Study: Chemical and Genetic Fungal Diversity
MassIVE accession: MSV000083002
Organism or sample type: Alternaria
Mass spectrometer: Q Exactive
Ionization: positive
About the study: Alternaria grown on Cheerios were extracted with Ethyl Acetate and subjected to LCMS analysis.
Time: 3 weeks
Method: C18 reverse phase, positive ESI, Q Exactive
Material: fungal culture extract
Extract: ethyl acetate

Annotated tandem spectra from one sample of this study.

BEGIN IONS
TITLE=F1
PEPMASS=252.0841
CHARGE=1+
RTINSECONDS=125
57.0702 9 C4H9+ (loss of C6H6NNaO5)
81.0700 13 C6H9+ (loss of C4H6NNaO5)
95.0857 11 C7H11+ (loss of C3H4NNaO5)
120.0576 25 C8H8O+•
123.1169 15
191.0700 13
202.1061 11
205.0861 15
229.0646 13
252.0844 100 precursor
END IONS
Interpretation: Composition C10H15NNaO5+; not identified further. This ion alone may not settle the call.

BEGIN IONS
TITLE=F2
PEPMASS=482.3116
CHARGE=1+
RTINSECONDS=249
116.0708 4 C5H10NO2+
152.0707 12 C8H10NO2+
170.0813 8 C8H12NO3+
226.1440 7 C12H20NO3+
264.1598 7 C15H22NO3+
400.2848 7 C25H38NO3+ (loss of CH6O4)
428.2797 6 C26H38NO4+ (loss of 3 H2O)
446.2905 11 C26H40NO5+ (loss of 2 H2O)
464.3008 20 C26H42NO6+ (loss of H2O)
482.3118 100 precursor
END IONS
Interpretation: The ion is best explained as C26H44NO7+.

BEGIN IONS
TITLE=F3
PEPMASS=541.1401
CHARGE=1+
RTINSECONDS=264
81.0700 16 C6H9+
203.0341 7
334.0136 12
344.0336 12
362.0448 21
387.0035 40
428.0809 5
443.0663 100
444.0695 13
541.1403 92 precursor
END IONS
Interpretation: Formula only (level 4): ion C20H20F3N8O7+; adduct uncertain.

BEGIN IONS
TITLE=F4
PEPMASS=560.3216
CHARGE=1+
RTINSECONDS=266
121.0649 10 C8H9O+
123.0441 9 C7H7O2+
179.0704 12 C10H11O3+
202.0864 18 C12H12NO2+
220.0969 12 C12H14NO3+
222.1125 16 C12H16NO3+
248.0919 56 C13H14NO4+
542.3118 100 C31H44NO7+ (loss of H2O)
543.3157 19
560.3261 9 precursor
END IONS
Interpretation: Likely formula C31H45NO8 ([M+H]+, ion C31H46NO8+).

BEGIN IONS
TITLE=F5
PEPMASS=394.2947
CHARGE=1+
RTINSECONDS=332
67.0544 5 C5H7+
72.0445 4 C3H6NO+
81.0700 7 C6H9+
95.0856 7 C7H11+
107.0856 4 C8H11+
109.1013 6 C8H13+
280.1907 4 C16H26NO3+ (loss of C7H14O)
349.2374 12 C21H33O4+ (loss of C2H7N)
376.2856 23 C23H38NO3+ (loss of H2O)
394.2973 100 precursor
END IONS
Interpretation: Composition C23H40NO4+; not identified further.

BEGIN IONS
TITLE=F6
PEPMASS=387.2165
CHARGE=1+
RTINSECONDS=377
95.0856 29 C7H11+
135.1170 36 C10H15+
170.1178 39
173.1326 30 C13H17+
179.0340 52 C9H7O4+
197.0447 100 C9H9O5+ (loss of C14H22)
214.1076 88
368.2589 41
369.2082 66
387.2177 34 precursor
END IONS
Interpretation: Composition C23H31O5+; not identified further.

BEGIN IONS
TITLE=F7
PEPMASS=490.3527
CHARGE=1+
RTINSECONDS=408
125.0961 100 C8H13O+
168.1019 53 C9H14NO2+
210.1126 86 C11H16NO3+
299.2012 45 C20H27O2+ (loss of C9H21NO3)
331.2265 28 C21H31O3+ (loss of C8H17NO2)
393.0694 32
449.1321 35
454.3321 35 C29H44NO3+ (loss of 2 H2O)
472.3440 25 C29H46NO4+ (loss of H2O)
473.3273 21 C29H45O5+ (loss of NH3)
END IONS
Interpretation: The ion is best explained as C29H48NO5+.

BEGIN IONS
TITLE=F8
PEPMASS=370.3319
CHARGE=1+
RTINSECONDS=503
57.0702 6 C4H9+
71.0856 5 C5H11+
86.0601 8 C4H8NO+
86.0965 100 C5H12N+
120.0576 6
129.0547 6 C6H9O3+
132.1020 74 C6H14NO2+
147.0653 7
309.2982 39
310.3018 8
END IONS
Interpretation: Likely formula C22H43NO3 ([M+H]+, ion C22H44NO3+). Class: Carboxylic acids and derivatives.
Ranked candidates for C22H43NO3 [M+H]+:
- 30% Leu-C16:0, CCCCCCCCCCCCCCCC(=O)NC(CC(C)C)C(=O)O
- 9% N-Palmitoyl isoleucine, CCCCCCCCCCCCCCCC(=O)NC(C(=O)O)C(C)CC
- 61% something else

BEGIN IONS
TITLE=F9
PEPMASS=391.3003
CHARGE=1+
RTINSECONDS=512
57.0702 19 C4H9+
69.0700 100 C5H9+
81.0700 8 C6H9+
83.0856 23 C6H11+
149.0234 28
173.0962 10 C12H13O+
265.1589 11 C19H21O+ (loss of C9H18)
266.1664 26 C19H22O+•
267.1736 11 C19H23O+ (loss of C9H16)
391.2994 78 precursor
END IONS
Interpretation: Tentative composition C28H39O+. This ion alone may not settle the call.

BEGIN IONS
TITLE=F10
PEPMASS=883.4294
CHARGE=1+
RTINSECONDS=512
71.0856 17 C5H11+
99.0805 19 C6H11O+
109.0285 13 C6H5O2+
127.0390 20 C6H7O3+
187.0602 4 C8H11O5+
412.1574 6
484.2151 5
767.3465 10 C36H56NaO16+ (loss of C6H12O2)
823.4076 8 C40H64NaO16+ (loss of C2H4O2)
883.4280 100 precursor
END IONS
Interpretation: Likely formula C42H68O18 ([M+Na]+, ion C42H68NaO18+).

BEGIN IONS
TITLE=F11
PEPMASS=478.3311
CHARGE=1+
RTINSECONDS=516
69.0700 11 C5H9+
95.0856 18 C7H11+
160.0757 18 C10H10NO+
178.0863 9 C10H12NO2+
190.0864 22 C11H12NO2+
212.0707 18 C13H10NO2+
230.0813 46 C13H12NO3+
301.2526 12 C21H33O+ (loss of C10H11NO2)
460.3198 11 C31H42NO2+ (loss of H2O)
478.3321 100 precursor
END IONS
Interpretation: The ion is best explained as C31H44NO3+.

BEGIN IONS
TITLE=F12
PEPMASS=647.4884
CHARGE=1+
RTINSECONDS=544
67.0544 31 C5H7+
71.0857 35 C5H11+
81.0700 43 C6H9+
95.0856 46 C7H11+
99.0805 40 C6H11O+
133.1013 38 C10H13+
141.0911 40 C8H13O2+
275.2007 61 C18H27O2+
337.2739 100 C21H37O3+
629.4781 56 C39H65O6+ (loss of H2O)
END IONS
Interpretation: Formula C39H66O7 ([M+H]+), rings plus double bonds: 7. No structure assigned.

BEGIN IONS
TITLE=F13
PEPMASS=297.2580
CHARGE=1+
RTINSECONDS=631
81.0700 19 C6H9+
95.0856 23 C7H11+
109.1013 13 C8H13+ (loss of C14H20)
135.1170 13 C10H15+ (loss of C12H18)
147.1170 23 C11H15+ (loss of C11H18)
159.1171 13 C12H15+ (loss of C10H18)
161.1325 12 C12H17+ (loss of C10H16)
187.1484 15 C14H19+ (loss of C8H14)
256.2635 19
297.2579 100 precursor
END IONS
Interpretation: Composition C22H33+; not identified further.

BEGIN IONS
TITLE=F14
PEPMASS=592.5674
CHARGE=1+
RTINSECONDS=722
62.0604 6 C2H8NO+
94.0653 7 C6H8N+
252.2687 7 C17H34N+
262.2532 100 C18H32N+
263.2572 10
264.2690 35 C18H34N+
280.2636 14 C18H34NO+
308.2950 11 C20H38NO+
309.2983 16
574.5569 14 C38H72NO2+ (loss of H2O)
END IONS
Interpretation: Level 3: Cer 38:2;O2 | C38H73NO3 | [M+H]+.
